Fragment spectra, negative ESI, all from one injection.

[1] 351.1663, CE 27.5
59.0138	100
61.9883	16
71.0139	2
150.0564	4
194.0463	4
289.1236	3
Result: The ion is C15H27O9-. Estimated probability 0.96.
Peak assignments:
- 59.0138: C2H3O2-

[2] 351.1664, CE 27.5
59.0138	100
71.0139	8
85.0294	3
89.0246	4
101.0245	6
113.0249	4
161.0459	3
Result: Ion C15H27O9-, likely [M-H]- of C15H28O9; structure open. Estimated probability 0.96.
Peak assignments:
- 59.0138: C2H3O2-
- 71.0139: C3H3O2-
- 89.0246: C3H5O3-
- 101.0245: C4H5O3-

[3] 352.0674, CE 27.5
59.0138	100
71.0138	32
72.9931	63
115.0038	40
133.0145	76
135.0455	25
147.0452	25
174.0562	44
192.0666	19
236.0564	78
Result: Ion C15H14NO9-, likely [M-H]- of C15H15NO9; structure open. Estimated probability 0.95.
Peak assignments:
- 59.0138: C2H3O2-
- 71.0138: C3H3O2-
- 72.9931: C2HO3-
- 115.0038: C4H3O4-
- 133.0145: C4H5O5-
- 135.0455: C8H7O2-
- 147.0452: C9H7O2-
- 174.0562: C10H8NO2-
- 192.0666: C10H10NO3-
- 236.0564: C11H10NO5-

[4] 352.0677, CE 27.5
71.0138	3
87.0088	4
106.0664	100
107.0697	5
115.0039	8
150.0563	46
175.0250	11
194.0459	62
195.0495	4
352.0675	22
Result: C15H14NO9- fits the precursor and fragments; [M-H]- of C15H15NO9. Structure not assigned.
Peak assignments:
- 87.0088: C3H3O3-
- 106.0664: C7H8N-
- 115.0039: C4H3O4-
- 150.0563: C8H8NO2-
- 175.0250: C6H7O6-
- 194.0459: C9H8NO4-
- 352.0675: precursor

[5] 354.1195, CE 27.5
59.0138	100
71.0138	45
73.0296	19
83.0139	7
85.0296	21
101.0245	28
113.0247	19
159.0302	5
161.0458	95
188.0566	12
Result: The ion is C16H20NO8-. Class: Organooxygen compounds. Estimated probability 1.00.
Structure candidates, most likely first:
- Prulaurasin, N#CC(OC1OC(CO)C(O)C(O)C1O)c1ccccc1 as [M+CH3COO]-, p=0.18
- COc1ccc(C(C#N)OC2OC(CO)C(O)C(O)C2O)cc1OC as [M-H]-, p=0.07
- CC(C#N)(OC1OC(CO)C(O)C(O)C1O)c1ccccc1 as [M+HCOO]-, p=0.04
- other, p=0.71
Peak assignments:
- 59.0138: C2H3O2-
- 71.0138: C3H3O2-
- 73.0296: C3H5O2-
- 83.0139: C4H3O2-
- 85.0296: C4H5O2-
- 101.0245: C4H5O3-
- 113.0247: C5H5O3-
- 159.0302: C6H7O5-
- 161.0458: C6H9O5-
- 188.0566: C7H10NO5-

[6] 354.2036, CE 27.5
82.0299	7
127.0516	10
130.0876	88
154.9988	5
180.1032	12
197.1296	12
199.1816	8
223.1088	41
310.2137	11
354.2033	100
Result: The ion is C17H28N3O5-. Estimated probability 1.00.
Peak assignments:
- 82.0299: C4H4NO-
- 127.0516: C5H7N2O2-
- 130.0876: C6H12NO2-
- 180.1032: C10H14NO2-
- 197.1296: C10H17N2O2-
- 199.1816: C11H23N2O-
- 223.1088: C11H15N2O3-
- 310.2137: C16H28N3O3- (loss of CO2)
- 354.2033: precursor

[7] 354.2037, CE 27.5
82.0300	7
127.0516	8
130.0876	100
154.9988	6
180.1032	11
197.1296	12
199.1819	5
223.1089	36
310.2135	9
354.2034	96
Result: The ion is C17H28N3O5-. Estimated probability 1.00.
Peak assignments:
- 82.0300: C4H4NO-
- 127.0516: C5H7N2O2-
- 130.0876: C6H12NO2-
- 180.1032: C10H14NO2-
- 197.1296: C10H17N2O2-
- 199.1819: C11H23N2O-
- 223.1089: C11H15N2O3-
- 310.2135: C16H28N3O3- (loss of CO2)
- 354.2034: precursor

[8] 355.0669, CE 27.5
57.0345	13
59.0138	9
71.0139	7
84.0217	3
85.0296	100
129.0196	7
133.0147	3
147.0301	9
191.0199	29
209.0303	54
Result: Formula C15H16O10, ion [M-H]-. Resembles Coumaroyl + C6H9O8 (O=C(C=Cc1ccc(O)cc1)OC(C(=O)O)C(O)C(O)C(O)C(=O)O) but not peak for peak; possibly an isomer. Belongs to Organooxygen compounds.
Peak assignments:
- 59.0138: C2H3O2-
- 71.0139: C3H3O2-
- 85.0296: C4H5O2-
- 147.0301: C5H7O5-
- 191.0199: C6H7O7-
- 209.0303: C6H9O8-

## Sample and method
Species named by the depositors: Carica papaya
Acquired on: Q Exactive
Title: Reference metabolome of Carica papaya, several tissues, redundant spectra removed
